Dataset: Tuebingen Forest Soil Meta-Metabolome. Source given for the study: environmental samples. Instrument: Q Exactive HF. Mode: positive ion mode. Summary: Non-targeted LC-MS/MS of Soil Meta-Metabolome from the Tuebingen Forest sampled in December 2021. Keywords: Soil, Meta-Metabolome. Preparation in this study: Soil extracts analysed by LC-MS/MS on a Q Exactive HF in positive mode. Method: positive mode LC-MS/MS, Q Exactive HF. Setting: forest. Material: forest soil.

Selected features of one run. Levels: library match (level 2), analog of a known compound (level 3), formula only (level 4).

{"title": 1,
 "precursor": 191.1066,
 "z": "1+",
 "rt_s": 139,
 "peaks": [[93.0703, 55, "C7H9+ (C5H6O2 lost)"], [105.0702, 47, "C8H9+ (C4H6O2 lost)"], [107.0858, 68, "C8H11+ (C4H4O2 lost)"], [119.0857, 41, "C9H11+ (C3H4O2 lost)"], [133.1012, 50], [135.0805, 48], [135.1168, 100, "C10H15+ (C2O2 lost)"], [145.0648, 41, "C10H9O+ (C2H6O lost)"], [147.0804, 47], [191.1065, 45, "C12H15O2+ precursor"]]}
Result: The ion is C12H15O2+.

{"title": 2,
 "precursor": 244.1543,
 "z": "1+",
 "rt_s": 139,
 "peaks": [[60.0451, 84, "C2H6NO+"], [71.0497, 25, "C4H7O+"], [95.0859, 21, "C7H11+"], [121.1013, 23], [140.1069, 100, "C8H14NO+"], [149.0962, 22], [158.1177, 29, "C8H16NO2+ (C4H6O2 lost)"], [159.0440, 20], [169.0860, 32, "C9H13O3+ (C3H9NO lost)"], [189.0910, 25]]}
Result: The ion is C12H22NO4+.

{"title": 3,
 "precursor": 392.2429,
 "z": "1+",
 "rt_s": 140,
 "peaks": [[74.0970, 100], [137.0596, 23, "C8H9O2+"], [151.0388, 20, "C8H7O3+"], [209.1326, 37, "C16H17+"], [251.1791, 40, "C19H23+"], [253.0855, 31], [267.1021, 37], [269.1899, 46, "C19H25O+"], [315.1945, 27], [392.2464, 42, "C22H34NO5+ precursor"]]}
Result: The ion is C22H34NO5+.

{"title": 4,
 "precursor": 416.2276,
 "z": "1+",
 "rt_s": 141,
 "peaks": [[74.0970, 16, "C4H12N+"], [81.0704, 22, "C6H9+"], [84.0813, 15, "C5H10N+"], [102.0917, 14, "C5H12NO+"], [115.0392, 14, "C5H7O3+"], [123.1169, 49, "C9H15+"], [159.0651, 36, "C7H11O4+"], [202.1072, 42, "C9H16NO4+"], [216.1229, 100, "C10H18NO4+"], [416.2274, 16, "C20H34NO8+ precursor"]]}
Result: C20H34NO8+; most likely C20H33NO8 as [M+H]+. No structure assigned.

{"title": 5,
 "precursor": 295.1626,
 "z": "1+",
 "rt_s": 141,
 "peaks": [[74.0970, 41, "C4H12N+"], [99.0445, 13, "C5H7O2+"], [107.0493, 18, "C7H7O+"], [109.0651, 13, "C7H9O+"], [144.0681, 12, "C9H8N2+•"], [161.0962, 13, "C11H13O+"], [191.1064, 14, "C12H15O2+"], [233.1173, 14], [236.1255, 60, "C11H19NNaO3+ (C2H5NO lost)"], [295.1625, 100, "C13H24N2NaO4+ precursor"]]}
Result: The ion is C13H24N2NaO4+. Another ion of the same compound would help confirm this.

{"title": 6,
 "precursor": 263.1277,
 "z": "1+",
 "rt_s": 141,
 "peaks": [[119.0857, 83, "C9H11+"], [145.1013, 74], [159.0804, 75, "C11H11O+"], [161.0960, 88, "C11H13O+"], [173.0962, 81, "C12H13O+ (C3H6O3 lost)"], [175.1118, 84, "C12H15O+ (C3H4O3 lost)"], [177.0911, 85, "C11H13O2+ (C4H6O2 lost)"], [201.0923, 77, "C13H13O2+ (C2H6O2 lost)"], [219.1015, 80, "C13H15O3+ (C2H4O lost)"], [263.1269, 100, "C15H19O4+ precursor"]]}
Result: The ion is C15H19O4+.

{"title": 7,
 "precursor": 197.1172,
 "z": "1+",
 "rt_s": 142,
 "peaks": [[93.0703, 33, "C7H9+"], [95.0859, 30, "C7H11+"], [107.0858, 100, "C8H11+ (C3H6O3 lost)"], [125.0962, 28, "C8H13O+ (C3H4O2 lost)"], [128.9507, 28], [133.1012, 46], [140.1068, 28], [153.0910, 42, "C9H13O2+ (C2H4O lost)"], [179.1065, 44, "C11H15O2+ (H2O lost)"], [197.1160, 38, "C11H17O3+ precursor"]]}
Result: The ion is C11H17O3+.

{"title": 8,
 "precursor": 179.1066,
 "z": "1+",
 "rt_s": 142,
 "peaks": [[93.0703, 65, "C7H9+ (C4H6O2 lost)"], [105.0701, 46, "C8H9+ (C3H6O2 lost)"], [107.0858, 89, "C8H11+ (C3H4O2 lost)"], [119.0856, 43, "C9H11+ (C2H4O2 lost)"], [121.1013, 71], [133.1011, 67], [135.0804, 100], [161.0596, 44], [176.9735, 46], [179.1064, 67, "C11H15O2+ precursor"]]}
Result: The ion is C11H15O2+.

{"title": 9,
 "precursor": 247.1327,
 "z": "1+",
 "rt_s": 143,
 "peaks": [[119.0857, 55, "C9H11+"], [133.1012, 52], [145.1011, 59], [161.0960, 83, "C11H13O+ (C4H6O2 lost)"], [175.0751, 57, "C11H11O2+ (C4H8O lost)"], [187.0752, 84, "C12H11O2+ (C3H8O lost)"], [187.1117, 52, "C13H15O+ (C2H4O2 lost)"], [189.0909, 100, "C12H13O2+ (C3H6O lost)"], [203.0703, 76, "C12H11O3+ (C3H8 lost)"], [203.1062, 59, "C13H15O2+ (C2H4O lost)"]]}
Result: The ion is C15H19O3+.

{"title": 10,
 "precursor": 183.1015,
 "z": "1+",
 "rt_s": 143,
 "peaks": [[93.0703, 44, "C7H9+ (C3H6O3 lost)"], [95.0859, 73, "C7H11+ (C3H4O3 lost)"], [107.0858, 41, "C8H11+ (C2H4O3 lost)"], [113.9638, 47], [119.0857, 55, "C9H11+ (CH2O2 + H2O lost)"], [121.1013, 57], [123.0805, 100], [137.0961, 67, "C9H13O+ (CH2O2 lost)"], [165.0909, 48, "C10H13O2+ (H2O lost)"], [183.1019, 38, "C10H15O3+ precursor"]]}
Result: The ion is C10H15O3+.

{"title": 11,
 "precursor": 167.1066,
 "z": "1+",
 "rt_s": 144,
 "peaks": [[79.0548, 16, "C6H7+ (C4H8O2 lost)"], [81.0704, 23, "C6H9+ (C4H6O2 lost)"], [93.0703, 26, "C7H9+ (C3H6O2 lost)"], [95.0859, 14, "C7H11+ (C3H4O2 lost)"], [107.0858, 100, "C8H11+ (C2H4O2 lost)"], [109.0650, 34, "C7H9O+ (C3H6O lost)"], [121.1013, 46], [123.0806, 13], [149.0961, 46], [167.1066, 34, "C10H15O2+ precursor"]]}
Result: The ion is C10H15O2+.

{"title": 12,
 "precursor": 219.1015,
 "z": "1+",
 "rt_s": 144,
 "peaks": [[105.0702, 66, "C8H9+"], [119.0857, 72, "C9H11+"], [131.0856, 100], [133.1012, 62], [145.1012, 63], [159.1168, 68], [161.0959, 69, "C11H13O+ (C2H2O2 lost)"], [175.0750, 55], [175.1116, 64, "C12H15O+ (CO2 lost)"], [219.1009, 73, "C13H15O3+ precursor"]]}
Result: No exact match. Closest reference: Eremofortin B, CC(C)=C1CC2(C)C(=CC1=O)C1OC1C(O)C2C ([M+H]+ 249.1485), shifted by -30.0470 (-C2H6). Likely C13H14O3, observed as [M+H]+. The link is tentative. Possibly an in-source product of 6.

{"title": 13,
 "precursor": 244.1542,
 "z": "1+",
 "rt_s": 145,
 "peaks": [[60.0450, 68, "C2H6NO+"], [71.0497, 28, "C4H7O+"], [95.0859, 26, "C7H11+"], [140.1069, 100, "C8H14NO+"], [149.0960, 28], [158.1176, 36, "C8H16NO2+ (C4H6O2 lost)"], [184.1333, 26, "C10H18NO2+ (C2H4O2 lost)"], [187.1116, 27], [201.0912, 31], [209.1289, 71]]}
Result: The ion is C12H22NO4+.

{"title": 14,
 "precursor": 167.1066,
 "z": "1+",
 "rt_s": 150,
 "peaks": [[69.0705, 17, "C5H9+ (C5H6O2 lost)"], [79.0548, 17, "C6H7+ (C4H8O2 lost)"], [81.0704, 21, "C6H9+ (C4H6O2 lost)"], [93.0703, 24, "C7H9+ (C3H6O2 lost)"], [105.0701, 12, "C8H9+ (C2H6O2 lost)"], [107.0857, 100, "C8H11+ (C2H4O2 lost)"], [109.0650, 35, "C7H9O+ (C3H6O lost)"], [121.1013, 40], [149.0960, 39], [167.1064, 27, "C10H15O2+ precursor"]]}
Result: The ion is C10H15O2+.

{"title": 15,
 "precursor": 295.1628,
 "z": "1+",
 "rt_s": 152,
 "peaks": [[59.0498, 14, "C3H7O+"], [74.0970, 44, "C4H12N+"], [99.0444, 11, "C5H7O2+"], [107.0494, 18, "C7H7O+"], [133.0649, 11, "C9H9O+"], [149.0962, 11], [161.0961, 10, "C11H13O+"], [233.1171, 13], [236.1255, 68, "C11H19NNaO3+ (C2H5NO lost)"], [295.1627, 100, "C13H24N2NaO4+ precursor"]]}
Result: The ion is C13H24N2NaO4+. Another ion of the same compound would help confirm this.

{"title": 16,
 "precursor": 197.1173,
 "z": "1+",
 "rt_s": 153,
 "peaks": [[93.0703, 22, "C7H9+"], [107.0858, 75, "C8H11+ (C3H6O3 lost)"], [109.1014, 37, "C8H13+ (C3H4O3 lost)"], [133.1012, 54], [135.0805, 15], [135.1168, 53, "C10H15+ (CH2O3 lost)"], [137.0961, 16, "C9H13O+ (C2H4O2 lost)"], [161.0960, 35, "C11H13O+ (2 H2O lost)"], [179.1066, 100, "C11H15O2+ (H2O lost)"], [197.1170, 68, "C11H17O3+ precursor"]]}
Result: [M+H]+ of C11H16O3. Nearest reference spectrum Loliolide, CC1(C)CC(O)CC2(C)OC(=O)C=C12; the fit is partial, so an isomer is as likely.

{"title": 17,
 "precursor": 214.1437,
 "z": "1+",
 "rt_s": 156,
 "peaks": [[56.0502, 15, "C3H6N+"], [67.0549, 9, "C5H7+"], [109.1015, 17, "C8H13+"], [119.0857, 8, "C9H11+ (C2H9NO3 lost)"], [137.0961, 14, "C9H13O+ (C2H7NO2 lost)"], [154.1226, 100, "C9H16NO+ (C2H4O2 lost)"], [155.0708, 7, "C8H11O3+ (C3H9N lost)"], [155.1262, 10], [171.1168, 7], [172.1332, 26, "C9H18NO2+ (C2H2O lost)"]]}
Result: The ion is C11H20NO3+.

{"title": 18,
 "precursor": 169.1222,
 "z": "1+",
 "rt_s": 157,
 "peaks": [[67.0549, 27, "C5H7+"], [81.0704, 46, "C6H9+ (C4H8O2 lost)"], [85.0289, 100, "C4H5O2+ (C6H12 lost)"], [107.0858, 75, "C8H11+ (C2H6O2 lost)"], [109.0651, 28, "C7H9O+ (C3H8O lost)"], [109.1014, 45, "C8H13+ (C2H4O2 lost)"], [123.1169, 65, "C9H15+ (CH2O2 lost)"], [151.1117, 22, "C10H15O+ (H2O lost)"], [154.1226, 35], [169.1222, 27, "C10H17O2+ precursor"]]}
Result: C10H17O2+; most likely C10H16O2 as [M+H]+. No structure assigned.

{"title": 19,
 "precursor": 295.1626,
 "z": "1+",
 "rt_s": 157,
 "peaks": [[74.0970, 12, "C4H12N+"], [107.0494, 22, "C7H7O+"], [133.0649, 17, "C9H9O+"], [145.1012, 12], [173.0962, 11, "C12H13O+"], [194.1148, 11, "C9H17NNaO2+"], [233.1168, 12], [236.1255, 71, "C11H19NNaO3+ (C2H5NO lost)"], [237.1248, 18], [295.1625, 100, "C13H24N2NaO4+ precursor"]]}
Result: The ion is C13H24N2NaO4+. Another ion of the same compound would help confirm this.

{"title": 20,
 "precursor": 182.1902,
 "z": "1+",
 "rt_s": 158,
 "peaks": [[55.0549, 7, "C4H7+"], [83.0860, 20, "C6H11+ (C6H13N lost)"], [84.0894, 1], [100.1124, 23, "C6H14N+ (C6H10 lost)"], [101.1158, 2], [182.1903, 100, "C12H24N+ precursor"]]}
Result: The ion is C12H24N+. Class: Organonitrogen compounds.

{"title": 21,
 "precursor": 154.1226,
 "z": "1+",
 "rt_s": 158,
 "peaks": [[56.0502, 100, "C3H6N+ (C6H10O lost)"], [67.0548, 49, "C5H7+ (C4H9NO lost)"], [69.0705, 27, "C5H9+ (C4H7NO lost)"], [72.9377, 56], [93.0703, 24, "C7H9+ (C2H7NO lost)"], [95.0859, 38, "C7H11+ (C2H5NO lost)"], [109.1014, 55, "C8H13+ (CH3NO lost)"], [113.9639, 69], [131.9743, 37], [154.1224, 83, "C9H16NO+ precursor"]]}
Result: The ion is C9H16NO+.

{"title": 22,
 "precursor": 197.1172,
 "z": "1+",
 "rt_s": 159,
 "peaks": [[91.0547, 100, "C7H7+"], [93.0703, 9, "C7H9+"], [107.0858, 25, "C8H11+ (C3H6O3 lost)"], [109.1015, 11, "C8H13+ (C3H4O3 lost)"], [133.1012, 15], [137.0961, 11, "C9H13O+ (C2H4O2 lost)"], [151.1117, 9, "C10H15O+ (CH2O2 lost)"], [155.1261, 9], [179.1065, 18, "C11H15O2+ (H2O lost)"], [197.1165, 16, "C11H17O3+ precursor"]]}
Result: The ion is C11H17O3+.

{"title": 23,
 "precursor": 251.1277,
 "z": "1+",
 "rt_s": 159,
 "peaks": [[59.0498, 100, "C3H7O+"], [105.0702, 24, "C8H9+"], [107.0859, 29, "C8H11+"], [119.0857, 31, "C9H11+"], [133.1012, 26], [145.1013, 29], [161.0962, 24, "C11H13O+ (C3H6O3 lost)"], [191.1068, 26, "C12H15O2+ (C2H4O2 lost)"], [205.1222, 25, "C13H17O2+ (CH2O2 lost)"], [251.1272, 26, "C14H19O4+ precursor"]]}
Result: The ion is C14H19O4+.

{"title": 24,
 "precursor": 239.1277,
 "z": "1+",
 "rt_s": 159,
 "peaks": [[93.0703, 75, "C7H9+"], [99.0444, 100, "C5H7O2+"], [107.0858, 98, "C8H11+"], [109.0651, 79, "C7H9O+"], [119.0856, 82, "C9H11+"], [133.1012, 90], [135.0805, 80], [161.0961, 82, "C11H13O+ (C2H6O3 lost)"], [175.1117, 67, "C12H15O+ (CH2O2 + H2O lost)"], [179.1065, 87, "C11H15O2+ (C2H4O2 lost)"]]}
Result: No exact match. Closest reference: artemisinin, CC1CCC2C(C)C(=O)OC3OC4(C)CCC1C32OO4 ([M+H-H2O]+ 265.1434), shifted by -26.0157 (-C2H2). That gives C13H19O4+. The link is tentative.

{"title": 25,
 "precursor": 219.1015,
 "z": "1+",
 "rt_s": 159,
 "peaks": [[105.0702, 70, "C8H9+"], [119.0857, 81, "C9H11+"], [131.0857, 68], [133.1013, 76], [145.1012, 68], [159.1169, 63], [161.0961, 84, "C11H13O+ (C2H2O2 lost)"], [175.1118, 100, "C12H15O+ (CO2 lost)"], [203.1063, 60], [219.1012, 75, "C13H15O3+ precursor"]]}
Result: The ion is C13H15O3+.

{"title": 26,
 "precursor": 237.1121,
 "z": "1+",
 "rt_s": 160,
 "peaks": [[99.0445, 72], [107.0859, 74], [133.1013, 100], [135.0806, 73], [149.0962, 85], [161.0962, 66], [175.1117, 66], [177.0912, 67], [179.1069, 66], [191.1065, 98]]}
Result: Unassigned.

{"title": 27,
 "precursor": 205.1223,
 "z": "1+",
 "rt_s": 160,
 "peaks": [[93.0703, 45, "C7H9+"], [105.0702, 48, "C8H9+"], [119.0857, 61, "C9H11+ (C4H6O2 lost)"], [121.0650, 100, "C8H9O+ (C5H8O lost)"], [133.1013, 42], [145.1012, 43], [147.0804, 52], [149.0961, 54], [161.0960, 60, "C11H13O+ (C2H4O lost)"], [205.1218, 69, "C13H17O2+ precursor"]]}
Result: The ion is C13H17O2+.

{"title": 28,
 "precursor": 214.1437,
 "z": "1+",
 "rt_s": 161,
 "peaks": [[56.0502, 14, "C3H6N+"], [67.0548, 6, "C5H7+"], [69.0705, 5, "C5H9+"], [109.1014, 13, "C8H13+"], [119.0857, 5, "C9H11+ (C2H9NO3 lost)"], [136.1120, 3], [137.0960, 10, "C9H13O+ (C2H7NO2 lost)"], [154.1225, 100, "C9H16NO+ (C2H4O2 lost)"], [155.1260, 10], [172.1331, 27, "C9H18NO2+ (C2H2O lost)"]]}
Result: The ion is C11H20NO3+.

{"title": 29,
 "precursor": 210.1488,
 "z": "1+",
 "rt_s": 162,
 "peaks": [[81.0704, 16, "C6H9+"], [93.0703, 100, "C7H9+"], [99.0444, 19, "C5H7O2+"], [105.0702, 16, "C8H9+"], [107.0858, 26, "C8H11+"], [109.0651, 16, "C7H9O+"], [109.1014, 17, "C8H13+"], [133.1012, 49], [151.1117, 28, "C10H15O+ (C2H5NO lost)"], [165.0911, 20, "C10H13O2+ (C2H7N lost)"]]}
Result: The ion is C12H20NO2+.

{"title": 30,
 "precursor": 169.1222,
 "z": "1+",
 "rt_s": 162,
 "peaks": [[57.0705, 18, "C4H9+"], [83.0496, 17, "C5H7O+ (C5H10O lost)"], [85.0289, 100, "C4H5O2+ (C6H12 lost)"], [107.0858, 17, "C8H11+ (C2H6O2 lost)"], [109.0650, 21, "C7H9O+ (C3H8O lost)"], [109.1014, 16, "C8H13+ (C2H4O2 lost)"], [113.0599, 10, "C6H9O2+ (C4H8 lost)"], [125.0962, 9, "C8H13O+ (C2H4O lost)"], [151.1117, 14, "C10H15O+ (H2O lost)"], [169.1222, 21, "C10H17O2+ precursor"]]}
Result: C10H17O2+; most likely C10H16O2 as [M+H]+. No structure assigned.

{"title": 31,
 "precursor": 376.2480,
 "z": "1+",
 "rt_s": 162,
 "peaks": [[60.0451, 28], [74.0970, 25], [120.0574, 17, "C8H8O+•"], [197.1324, 25, "C15H17+"], [235.0626, 23], [243.1378, 50, "C16H19O2+"], [253.1948, 100, "C19H25+"], [254.1983, 23], [271.2051, 28], [299.2003, 32, "C20H27O2+ (C2H7NO2 lost)"]]}
Result: The ion is C22H34NO4+.

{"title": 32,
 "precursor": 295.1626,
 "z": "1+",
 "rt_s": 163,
 "peaks": [[74.0970, 8, "C4H12N+"], [107.0858, 3, "C8H11+"], [119.0856, 4, "C9H11+"], [133.0648, 9, "C9H9O+"], [145.1012, 4], [191.1063, 3, "C12H15O2+"], [233.1171, 4], [236.1255, 64, "C11H19NNaO3+ (C2H5NO lost)"], [237.1297, 8], [295.1626, 100, "C13H24N2NaO4+ precursor"]]}
Result: The ion is C13H24N2NaO4+. Another ion of the same compound would help confirm this.

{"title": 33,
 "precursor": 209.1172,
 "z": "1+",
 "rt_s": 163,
 "peaks": [[93.0703, 100, "C7H9+"], [99.0444, 26, "C5H7O2+"], [105.0701, 20, "C8H9+"], [107.0857, 25, "C8H11+"], [109.0650, 29, "C7H9O+"], [123.0805, 23], [133.1011, 53], [149.0960, 20], [151.0752, 21, "C9H11O2+ (C3H6O lost)"], [151.1116, 34, "C10H15O+ (C2H2O2 lost)"]]}
Result: The ion is C12H17O3+.

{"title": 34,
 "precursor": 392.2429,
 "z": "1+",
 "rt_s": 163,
 "peaks": [[74.0970, 21], [107.0494, 18, "C7H7O+"], [147.0804, 100], [148.0838, 12], [187.1118, 7, "C13H15O+"], [251.1793, 7, "C19H23+"], [269.1893, 13], [315.1951, 27], [316.1976, 7], [392.2469, 13, "C22H34NO5+ precursor"]]}
Result: The ion is C22H34NO5+.

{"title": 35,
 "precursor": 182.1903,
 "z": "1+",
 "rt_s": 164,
 "peaks": [[55.0549, 7, "C4H7+"], [81.0340, 4], [83.0860, 20, "C6H11+ (C6H13N lost)"], [95.0859, 4, "C7H11+ (C5H13N lost)"], [100.1124, 23, "C6H14N+ (C6H10 lost)"], [109.1015, 6, "C8H13+ (C4H11N lost)"], [123.0805, 3], [137.0961, 13], [165.0910, 10], [182.1903, 100, "C12H24N+ precursor"]]}
Result: The ion is C12H24N+.

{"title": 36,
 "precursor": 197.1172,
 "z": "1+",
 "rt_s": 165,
 "peaks": [[91.0547, 100, "C7H7+"], [93.0703, 14, "C7H9+"], [107.0858, 44, "C8H11+ (C3H6O3 lost)"], [109.1014, 14, "C8H13+ (C3H4O3 lost)"], [133.1012, 25], [135.0805, 13], [135.1169, 12, "C10H15+ (CH2O3 lost)"], [161.0960, 12, "C11H13O+ (2 H2O lost)"], [179.1066, 36, "C11H15O2+ (H2O lost)"], [197.1166, 32, "C11H17O3+ precursor"]]}
Result: The ion is C11H17O3+.

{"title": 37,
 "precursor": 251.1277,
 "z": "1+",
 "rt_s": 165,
 "peaks": [[93.0703, 82, "C7H9+"], [107.0858, 99, "C8H11+"], [109.0651, 83, "C7H9O+"], [119.0857, 100, "C9H11+"], [133.1012, 92], [145.1012, 93], [147.1167, 83, "C11H15+"], [205.1221, 86, "C13H17O2+ (CH2O2 lost)"], [233.1171, 78, "C14H17O3+ (H2O lost)"], [251.1263, 88, "C14H19O4+ precursor"]]}
Result: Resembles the [M+H-2H2O]+ spectrum of Dihydroartemisinin (CC1CCC2C(C)C(O)OC3OC4(C)CCC1C32OO4, m/z 249.1485); the precursor differs by +O -CH2. That gives C14H19O4+. The formula is firmer than the structure.

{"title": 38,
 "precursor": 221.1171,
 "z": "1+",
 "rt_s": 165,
 "peaks": [[105.0702, 84, "C8H9+"], [107.0858, 85, "C8H11+"], [119.0856, 100, "C9H11+"], [133.1011, 77], [135.0804, 80], [161.0961, 90, "C11H13O+ (C2H4O2 lost)"], [163.1116, 76, "C11H15O+ (C2H2O2 lost)"], [175.1117, 92, "C12H15O+ (CH2O2 lost)"], [177.0908, 97, "C11H13O2+ (C2H4O lost)"], [221.1163, 80, "C13H17O3+ precursor"]]}
Result: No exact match. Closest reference: artemisinin, CC1CCC2C(C)C(=O)OC3OC4(C)CCC1C32OO4 ([M+H-H2O]+ 265.1434), shifted by -44.0262 (-C2H4O). Ion formula C13H17O3+. Treat the relationship as a lead only.
